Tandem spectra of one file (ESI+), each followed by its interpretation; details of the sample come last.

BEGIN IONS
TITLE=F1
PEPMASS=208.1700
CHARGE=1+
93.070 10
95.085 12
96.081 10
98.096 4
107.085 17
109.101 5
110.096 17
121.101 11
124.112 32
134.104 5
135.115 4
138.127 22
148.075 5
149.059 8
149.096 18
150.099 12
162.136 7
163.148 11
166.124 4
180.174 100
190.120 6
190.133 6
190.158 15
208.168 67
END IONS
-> Composition C13H22NO+; not identified further. (p = 0.93). It comes off at 325 s.
Assigned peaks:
  m/z 93.070 C7H9+ loss of C6H13NO
  m/z 95.085 C7H11+ loss of C6H11NO
  m/z 96.081 C6H10N+ loss of C7H12O
  m/z 98.096 C6H12N+ loss of C7H10O
  m/z 107.085 C8H11+ loss of C5H11NO
  m/z 109.101 C8H13+ loss of C5H9NO
  m/z 110.096 C7H12N+ loss of C6H10O
  m/z 121.101 C9H13+ loss of C4H9NO
  m/z 124.112 C8H14N+ loss of C5H8O
  m/z 138.127 C9H16N+ loss of C4H6O
  m/z 149.096 C10H13O+ loss of C3H9N
  m/z 163.148 C12H19+ loss of CH3NO
  m/z 180.174 C12H22N+ loss of CO
  m/z 190.158 C13H20N+ loss of H2O
  m/z 208.168 C13H22NO+ (precursor)

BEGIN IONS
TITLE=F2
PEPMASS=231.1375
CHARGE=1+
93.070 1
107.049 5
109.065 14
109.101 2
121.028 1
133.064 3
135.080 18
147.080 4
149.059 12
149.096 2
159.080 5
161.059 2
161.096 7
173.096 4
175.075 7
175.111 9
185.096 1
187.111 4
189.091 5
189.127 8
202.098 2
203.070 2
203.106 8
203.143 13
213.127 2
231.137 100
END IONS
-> Composition C15H19O2+; not identified further. (p = 0.99). It comes off at 441 s.
Assigned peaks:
  m/z 93.070 C7H9+ loss of C8H10O2
  m/z 107.049 C7H7O+ loss of C8H12O
  m/z 109.065 C7H9O+ loss of C8H10O
  m/z 109.101 C8H13+ loss of C7H6O2
  m/z 121.028 C7H5O2+ loss of C8H14
  m/z 133.064 C9H9O+ loss of C6H10O
  m/z 135.080 C9H11O+ loss of C6H8O
  m/z 147.080 C10H11O+ loss of C5H8O
  m/z 149.059 C9H9O2+ loss of C6H10
  m/z 149.096 C10H13O+ loss of C5H6O
  m/z 159.080 C11H11O+ loss of C4H8O
  m/z 161.059 C10H9O2+ loss of C5H10
  m/z 161.096 C11H13O+ loss of C4H6O
  m/z 173.096 C12H13O+ loss of C3H6O
  m/z 175.075 C11H11O2+ loss of C4H8
  m/z 175.111 C12H15O+ loss of C3H4O
  m/z 185.096 C13H13O+ loss of C2H6O
  m/z 187.111 C13H15O+ loss of C2H4O
  m/z 189.091 C12H13O2+ loss of C3H6
  m/z 189.127 C13H17O+ loss of C2H2O
  m/z 202.098 C13H14O2+•
  m/z 203.106 C13H15O2+ loss of C2H4
  m/z 203.143 C14H19O+ loss of CO
  m/z 213.127 C15H17O+ loss of H2O
  m/z 231.137 C15H19O2+ (precursor)

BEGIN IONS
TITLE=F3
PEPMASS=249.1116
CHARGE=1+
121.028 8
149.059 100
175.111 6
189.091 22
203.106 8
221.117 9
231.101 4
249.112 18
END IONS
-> Composition C14H17O4+; not identified further. (p = 1.00). It comes off at 360 s.
Assigned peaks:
  m/z 121.028 C7H5O2+ loss of C7H12O2
  m/z 149.059 C9H9O2+ loss of C5H8O2
  m/z 175.111 C12H15O+ loss of C2H2O3
  m/z 189.091 C12H13O2+ loss of C2H4O2
  m/z 203.106 C13H15O2+ loss of CH2O2
  m/z 221.117 C13H17O3+ loss of CO
  m/z 231.101 C14H15O3+ loss of H2O
  m/z 249.112 C14H17O4+ (precursor)

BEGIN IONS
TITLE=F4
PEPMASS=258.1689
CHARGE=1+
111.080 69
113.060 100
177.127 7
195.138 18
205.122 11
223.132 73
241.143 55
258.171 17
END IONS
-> Composition C13H24NO4+; not identified further. Class: Lactones. (p = 1.00). It comes off at 305 s.
Assigned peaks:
  m/z 111.080 C7H11O+ loss of C6H13NO3
  m/z 113.060 C6H9O2+ loss of C7H15NO2
  m/z 177.127 C12H17O+ loss of CH7NO3
  m/z 195.138 C12H19O2+ loss of CH5NO2
  m/z 205.122 C13H17O2+ loss of 2 H2O + NH3
  m/z 223.132 C13H19O3+ loss of H2O + NH3
  m/z 241.143 C13H21O4+ loss of NH3
  m/z 258.171 C13H24NO4+ (precursor)

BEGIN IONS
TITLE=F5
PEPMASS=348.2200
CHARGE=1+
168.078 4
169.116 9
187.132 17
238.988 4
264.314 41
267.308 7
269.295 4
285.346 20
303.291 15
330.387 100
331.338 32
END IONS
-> No confident match or formula. It comes off at 399 s.

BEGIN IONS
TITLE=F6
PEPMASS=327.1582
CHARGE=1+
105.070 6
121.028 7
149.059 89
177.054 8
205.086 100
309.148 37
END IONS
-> Composition C20H23O4+; not identified further. (p = 1.00). It comes off at 590 s.
Assigned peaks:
  m/z 105.070 C8H9+
  m/z 121.028 C7H5O2+
  m/z 149.059 C9H9O2+ loss of C11H14O2
  m/z 177.054 C10H9O3+ loss of C10H14O
  m/z 205.086 C12H13O3+ loss of C8H10O
  m/z 309.148 C20H21O3+ loss of H2O

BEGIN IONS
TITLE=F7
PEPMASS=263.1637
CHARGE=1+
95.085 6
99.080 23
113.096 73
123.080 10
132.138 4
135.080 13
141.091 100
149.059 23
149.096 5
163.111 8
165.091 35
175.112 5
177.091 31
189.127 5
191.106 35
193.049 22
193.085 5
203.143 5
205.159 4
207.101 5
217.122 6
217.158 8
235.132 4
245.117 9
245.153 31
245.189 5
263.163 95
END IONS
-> Ion C16H23O3+, likely [M+H]+ of C16H22O3; structure open. (p = 0.95). It comes off at 547 s.
Assigned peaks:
  m/z 95.085 C7H11+ loss of C9H12O3
  m/z 99.080 C6H11O+ loss of C10H12O2
  m/z 113.096 C7H13O+ loss of C9H10O2
  m/z 123.080 C8H11O+ loss of C8H12O2
  m/z 135.080 C9H11O+ loss of C7H12O2
  m/z 141.091 C8H13O2+ loss of C8H10O
  m/z 149.059 C9H9O2+ loss of C7H14O
  m/z 149.096 C10H13O+ loss of C6H10O2
  m/z 163.111 C11H15O+ loss of C5H8O2
  m/z 165.091 C10H13O2+ loss of C6H10O
  m/z 175.112 C12H15O+ loss of C4H8O2
  m/z 177.091 C11H13O2+ loss of C5H10O
  m/z 189.127 C13H17O+ loss of C3H6O2
  m/z 191.106 C12H15O2+ loss of C4H8O
  m/z 193.085 C11H13O3+ loss of C5H10
  m/z 203.143 C14H19O+ loss of C2H4O2
  m/z 205.159 C14H21O+ loss of C2H2O2
  m/z 207.101 C12H15O3+ loss of C4H8
  m/z 217.122 C14H17O2+ loss of C2H6O
  m/z 217.158 C15H21O+ loss of CH2O2
  m/z 235.132 C14H19O3+ loss of C2H4
  m/z 245.153 C16H21O2+ loss of H2O
  m/z 263.163 C16H23O3+ (precursor)

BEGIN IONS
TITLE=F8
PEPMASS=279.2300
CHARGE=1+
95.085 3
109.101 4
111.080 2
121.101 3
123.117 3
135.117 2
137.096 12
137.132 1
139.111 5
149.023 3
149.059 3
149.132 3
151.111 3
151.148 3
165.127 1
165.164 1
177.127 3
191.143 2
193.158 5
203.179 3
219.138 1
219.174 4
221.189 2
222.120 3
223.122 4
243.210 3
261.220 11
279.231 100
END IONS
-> Composition C18H31O2+; not identified further. (p = 1.00). It comes off at 659 s.
Assigned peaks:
  m/z 95.085 C7H11+ loss of C11H20O2
  m/z 109.101 C8H13+ loss of C10H18O2
  m/z 111.080 C7H11O+ loss of C11H20O
  m/z 121.101 C9H13+ loss of C9H18O2
  m/z 123.117 C9H15+ loss of C9H16O2
  m/z 135.117 C10H15+ loss of C8H16O2
  m/z 137.096 C9H13O+ loss of C9H18O
  m/z 137.132 C10H17+ loss of C8H14O2
  m/z 139.111 C9H15O+ loss of C9H16O
  m/z 149.132 C11H17+ loss of C7H14O2
  m/z 151.111 C10H15O+ loss of C8H16O
  m/z 151.148 C11H19+ loss of C7H12O2
  m/z 165.127 C11H17O+ loss of C7H14O
  m/z 165.164 C12H21+ loss of C6H10O2
  m/z 177.127 C12H17O+ loss of C6H14O
  m/z 191.143 C13H19O+ loss of C5H12O
  m/z 193.158 C13H21O+ loss of C5H10O
  m/z 203.179 C15H23+ loss of C3H8O2
  m/z 219.174 C15H23O+ loss of C3H8O
  m/z 221.189 C15H25O+ loss of C3H6O
  m/z 243.210 C18H27+ loss of 2 H2O
  m/z 261.220 C18H29O+ loss of H2O
  m/z 279.231 C18H31O2+ (precursor)

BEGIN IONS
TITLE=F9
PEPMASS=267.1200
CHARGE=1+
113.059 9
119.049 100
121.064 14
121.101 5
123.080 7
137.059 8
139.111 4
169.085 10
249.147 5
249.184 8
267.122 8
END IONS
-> Ion C14H19O5+, likely [M+H]+ of C14H18O5; structure open. (p = 0.91). It comes off at 430 s.
Assigned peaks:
  m/z 113.059 C6H9O2+ loss of C8H10O3
  m/z 119.049 C8H7O+ loss of C6H12O4
  m/z 121.064 C8H9O+ loss of C6H10O4
  m/z 121.101 C9H13+ loss of C5H6O5
  m/z 123.080 C8H11O+ loss of C6H8O4
  m/z 137.059 C8H9O2+ loss of C6H10O3
  m/z 139.111 C9H15O+ loss of C5H4O4
  m/z 169.085 C9H13O3+ loss of C5H6O2
  m/z 267.122 C14H19O5+ (precursor)

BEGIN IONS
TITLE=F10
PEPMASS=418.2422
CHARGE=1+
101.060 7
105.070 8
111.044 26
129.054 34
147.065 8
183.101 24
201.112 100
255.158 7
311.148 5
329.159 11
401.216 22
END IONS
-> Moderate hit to (AA-BD)2 cylic, O=C1CCCCC(=O)OCCCCOC(=O)CCCCC(=O)OCCCCO1; C20H32O8 as [M+NH4]+. The formula is firmer than the structure. It comes off at 447 s.
Assigned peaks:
  m/z 101.060 C5H9O2+
  m/z 111.044 C6H7O2+
  m/z 129.054 C6H9O3+
  m/z 147.065 C6H11O4+
  m/z 183.101 C10H15O3+
  m/z 201.112 C10H17O4+
  m/z 255.158 C14H23O4+ loss of C6H13NO4
  m/z 401.216 C20H33O8+ loss of NH3

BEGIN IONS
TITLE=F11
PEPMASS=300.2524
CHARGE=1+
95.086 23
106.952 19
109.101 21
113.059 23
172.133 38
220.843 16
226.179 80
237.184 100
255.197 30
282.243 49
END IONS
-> Tentative composition C17H34NO3+. (p = 0.75). It comes off at 462 s.
Assigned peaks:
  m/z 95.086 C7H11+
  m/z 109.101 C8H13+ loss of C9H21NO3
  m/z 113.059 C6H9O2+ loss of C11H25NO
  m/z 172.133 C9H18NO2+ loss of C8H16O
  m/z 226.179 C13H24NO2+ loss of C4H10O
  m/z 237.184 C15H25O2+ loss of C2H9NO
  m/z 282.243 C17H32NO2+ loss of H2O

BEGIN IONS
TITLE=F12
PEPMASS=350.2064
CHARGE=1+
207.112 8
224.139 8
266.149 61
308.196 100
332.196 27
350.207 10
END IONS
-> Formula only (level 4): C18H27N3O4, [M+H]+. It comes off at 415 s.
Assigned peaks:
  m/z 207.112 C11H15N2O2+ loss of C7H13NO2
  m/z 224.139 C11H18N3O2+ loss of C7H10O2
  m/z 266.149 C13H20N3O3+ loss of C5H8O
  m/z 308.196 C16H26N3O3+ loss of C2H2O
  m/z 332.196 C18H26N3O3+ loss of H2O
  m/z 350.207 C18H28N3O4+ (precursor)

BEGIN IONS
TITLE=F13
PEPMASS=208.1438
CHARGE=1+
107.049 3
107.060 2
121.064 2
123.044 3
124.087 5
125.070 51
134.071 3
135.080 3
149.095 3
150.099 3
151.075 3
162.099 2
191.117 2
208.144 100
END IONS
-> Ion C11H18N3O+, likely [M+H]+ of C11H17N3O; structure open. (p = 0.81). It comes off at 510 s.
Assigned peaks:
  m/z 107.049 C7H7O+ loss of C4H11N3
  m/z 107.060 C6H7N2+ loss of C5H11NO
  m/z 121.064 C8H9O+ loss of C3H9N3
  m/z 124.087 C6H10N3+ loss of C5H8O
  m/z 125.070 C6H9N2O+ loss of C5H9N
  m/z 134.071 C7H8N3+ loss of C4H10O
  m/z 135.080 C9H11O+ loss of C2H7N3
  m/z 149.095 C10H13O+ loss of CH5N3
  m/z 191.117 C11H15N2O+ loss of NH3
  m/z 208.144 C11H18N3O+ (precursor)

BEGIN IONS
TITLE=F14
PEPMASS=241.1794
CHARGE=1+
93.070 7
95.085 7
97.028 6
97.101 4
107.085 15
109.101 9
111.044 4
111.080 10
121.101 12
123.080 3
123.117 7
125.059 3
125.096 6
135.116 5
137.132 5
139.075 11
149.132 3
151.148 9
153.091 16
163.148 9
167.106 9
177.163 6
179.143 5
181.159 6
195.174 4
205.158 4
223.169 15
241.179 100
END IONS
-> Composition C14H25O3+; not identified further. (p = 1.00). It comes off at 543 s.
Assigned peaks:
  m/z 93.070 C7H9+ loss of C7H16O3
  m/z 95.085 C7H11+ loss of C7H14O3
  m/z 97.028 C5H5O2+ loss of C9H20O
  m/z 97.101 C7H13+ loss of C7H12O3
  m/z 107.085 C8H11+ loss of C6H14O3
  m/z 109.101 C8H13+ loss of C6H12O3
  m/z 111.044 C6H7O2+ loss of C8H18O
  m/z 111.080 C7H11O+ loss of C7H14O2
  m/z 121.101 C9H13+ loss of C5H12O3
  m/z 123.080 C8H11O+ loss of C6H14O2
  m/z 123.117 C9H15+ loss of C5H10O3
  m/z 125.059 C7H9O2+ loss of C7H16O
  m/z 125.096 C8H13O+ loss of C6H12O2
  m/z 135.116 C10H15+ loss of C4H10O3
  m/z 137.132 C10H17+ loss of C4H8O3
  m/z 139.075 C8H11O2+ loss of C6H14O
  m/z 149.132 C11H17+ loss of C3H8O3
  m/z 151.148 C11H19+ loss of C3H6O3
  m/z 153.091 C9H13O2+ loss of C5H12O
  m/z 163.148 C12H19+ loss of C2H6O3
  m/z 167.106 C10H15O2+ loss of C4H10O
  m/z 177.163 C13H21+ loss of CH2O2 + H2O
  m/z 179.143 C12H19O+ loss of C2H6O2
  m/z 181.159 C12H21O+ loss of C2H4O2
  m/z 195.174 C13H23O+ loss of CH2O2
  m/z 205.158 C14H21O+ loss of 2 H2O
  m/z 223.169 C14H23O2+ loss of H2O
  m/z 241.179 C14H25O3+ (precursor)

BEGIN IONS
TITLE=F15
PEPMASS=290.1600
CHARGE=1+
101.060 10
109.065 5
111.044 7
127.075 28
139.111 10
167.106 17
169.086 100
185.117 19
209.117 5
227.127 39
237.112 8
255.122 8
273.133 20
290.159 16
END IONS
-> Ion C13H24NO6+, likely [M+NH4]+ of C13H20O6; structure open. (p = 0.92). It comes off at 195 s.
Assigned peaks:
  m/z 101.060 C5H9O2+ loss of C8H15NO4
  m/z 109.065 C7H9O+ loss of C6H15NO5
  m/z 111.044 C6H7O2+ loss of C7H17NO4
  m/z 127.075 C7H11O2+ loss of C6H13NO4
  m/z 139.111 C9H15O+ loss of C4H9NO5
  m/z 167.106 C10H15O2+ loss of C3H9NO4
  m/z 169.086 C9H13O3+ loss of C4H11NO3
  m/z 185.117 C10H17O3+ loss of C3H7NO3
  m/z 209.117 C12H17O3+ loss of CH7NO3
  m/z 227.127 C12H19O4+ loss of CH5NO2
  m/z 237.112 C13H17O4+ loss of 2 H2O + NH3
  m/z 255.122 C13H19O5+ loss of H2O + NH3
  m/z 273.133 C13H21O6+ loss of NH3
  m/z 290.159 C13H24NO6+ (precursor)
Ranked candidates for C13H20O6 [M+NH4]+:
  6,8-dioxotridecanedioic acid, O=C(O)CCCCC(=O)CC(=O)CCCCC(=O)O (5%)
  CCC1CC(=O)OC(C)CC(=O)OC(C)CC(=O)O1 (3%)
  CC(C)(CC(=O)CC(=O)CC(C)(C)C(=O)O)C(=O)O (in silico) (3%)
  something else (89%)

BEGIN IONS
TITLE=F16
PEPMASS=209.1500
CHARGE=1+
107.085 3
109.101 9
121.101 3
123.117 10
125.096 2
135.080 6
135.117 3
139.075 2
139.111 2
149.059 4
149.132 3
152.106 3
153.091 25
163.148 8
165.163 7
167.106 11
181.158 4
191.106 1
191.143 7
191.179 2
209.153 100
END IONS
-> Composition C13H21O2+; not identified further. (p = 0.92). It comes off at 573 s.
Assigned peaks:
  m/z 107.085 C8H11+ loss of C5H10O2
  m/z 109.101 C8H13+ loss of C5H8O2
  m/z 121.101 C9H13+ loss of C4H8O2
  m/z 123.117 C9H15+ loss of C4H6O2
  m/z 125.096 C8H13O+ loss of C5H8O
  m/z 135.080 C9H11O+ loss of C4H10O
  m/z 135.117 C10H15+ loss of C3H6O2
  m/z 139.075 C8H11O2+ loss of C5H10
  m/z 139.111 C9H15O+ loss of C4H6O
  m/z 149.132 C11H17+ loss of C2H4O2
  m/z 153.091 C9H13O2+ loss of C4H8
  m/z 163.148 C12H19+ loss of CH2O2
  m/z 165.163 C12H21+ loss of CO2
  m/z 167.106 C10H15O2+ loss of C3H6
  m/z 181.158 C12H21O+ loss of CO
  m/z 191.143 C13H19O+ loss of H2O
  m/z 209.153 C13H21O2+ (precursor)

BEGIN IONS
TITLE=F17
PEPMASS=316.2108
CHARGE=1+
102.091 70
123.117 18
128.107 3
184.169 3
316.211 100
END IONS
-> Ion C16H30NO5+, likely [M+H]+ of C16H29NO5; structure open. (p = 0.90). It comes off at 286 s.
Assigned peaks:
  m/z 102.091 C5H12NO+
  m/z 123.117 C9H15+ loss of C7H15NO5
  m/z 128.107 C7H14NO+ loss of C9H16O4
  m/z 184.169 C11H22NO+ loss of C5H8O4
  m/z 316.211 C16H30NO5+ (precursor)
Ranked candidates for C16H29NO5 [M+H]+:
  COC(=O)CCC(=O)OCCN1C(C)(C)CC(O)CC1(C)C (11%)
  CC1(C)CC(OC(=O)CCCC(=O)O)CC(C)(C)N1CCO (in silico) (3%)
  COC(=O)CCC(=O)OC1CC(C)(C)N(CCO)C(C)(C)C1 (in silico) (3%)
  something else (83%)

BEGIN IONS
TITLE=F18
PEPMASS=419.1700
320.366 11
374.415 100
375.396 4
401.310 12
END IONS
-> Unknown. It comes off at 372 s.

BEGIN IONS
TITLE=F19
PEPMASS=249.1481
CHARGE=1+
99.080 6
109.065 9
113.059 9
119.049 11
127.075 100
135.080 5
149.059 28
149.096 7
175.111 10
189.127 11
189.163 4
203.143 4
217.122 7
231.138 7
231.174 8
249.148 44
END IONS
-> Composition C15H21O3+; not identified further. (p = 1.00). It comes off at 528 s.
Assigned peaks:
  m/z 99.080 C6H11O+ loss of C9H10O2
  m/z 109.065 C7H9O+ loss of C8H12O2
  m/z 113.059 C6H9O2+ loss of C9H12O
  m/z 119.049 C8H7O+ loss of C7H14O2
  m/z 127.075 C7H11O2+ loss of C8H10O
  m/z 135.080 C9H11O+ loss of C6H10O2
  m/z 149.059 C9H9O2+ loss of C6H12O
  m/z 149.096 C10H13O+ loss of C5H8O2
  m/z 175.111 C12H15O+ loss of C3H6O2
  m/z 189.127 C13H17O+ loss of C2H4O2
  m/z 203.143 C14H19O+ loss of CH2O2
  m/z 217.122 C14H17O2+ loss of CH4O
  m/z 231.138 C15H19O2+ loss of H2O
  m/z 249.148 C15H21O3+ (precursor)

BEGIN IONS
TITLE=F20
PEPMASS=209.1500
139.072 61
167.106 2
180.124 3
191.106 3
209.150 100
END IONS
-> Not annotated. It comes off at 276 s.

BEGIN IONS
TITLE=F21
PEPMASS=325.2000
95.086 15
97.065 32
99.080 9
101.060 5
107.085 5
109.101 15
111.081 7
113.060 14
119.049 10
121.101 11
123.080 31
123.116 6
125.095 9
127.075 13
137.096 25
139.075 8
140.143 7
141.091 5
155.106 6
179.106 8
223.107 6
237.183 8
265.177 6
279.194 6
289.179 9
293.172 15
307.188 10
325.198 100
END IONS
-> No confident match or formula. It comes off at 402 s.

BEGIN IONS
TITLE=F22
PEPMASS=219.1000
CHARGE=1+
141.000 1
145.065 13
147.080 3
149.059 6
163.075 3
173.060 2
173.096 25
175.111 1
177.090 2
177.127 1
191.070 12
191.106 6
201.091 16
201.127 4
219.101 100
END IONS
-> Composition C13H15O3+; not identified further. (p = 1.00). It comes off at 393 s.
Assigned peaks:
  m/z 145.065 C10H9O+ loss of C3H6O2
  m/z 147.080 C10H11O+ loss of C3H4O2
  m/z 149.059 C9H9O2+ loss of C4H6O
  m/z 163.075 C10H11O2+ loss of C3H4O
  m/z 173.060 C11H9O2+ loss of C2H6O
  m/z 173.096 C12H13O+ loss of CH2O2
  m/z 175.111 C12H15O+ loss of CO2
  m/z 177.090 C11H13O2+ loss of C2H2O
  m/z 191.070 C11H11O3+ loss of C2H4
  m/z 191.106 C12H15O2+ loss of CO
  m/z 201.091 C13H13O2+ loss of H2O
  m/z 219.101 C13H15O3+ (precursor)

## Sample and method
Source: Homo sapiens
Acquired on: LTQ Orbitrap Velos
Preparation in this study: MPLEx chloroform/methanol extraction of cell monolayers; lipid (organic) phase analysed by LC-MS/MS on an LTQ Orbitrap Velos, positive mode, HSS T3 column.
Run details: material: primary human airway epithelial cells; time: 36 h; method: lipidomics LC-MS/MS positive mode, HSS T3 column, LTQ Orbitrap Velos; treatment: icMERS-CoV infection
Data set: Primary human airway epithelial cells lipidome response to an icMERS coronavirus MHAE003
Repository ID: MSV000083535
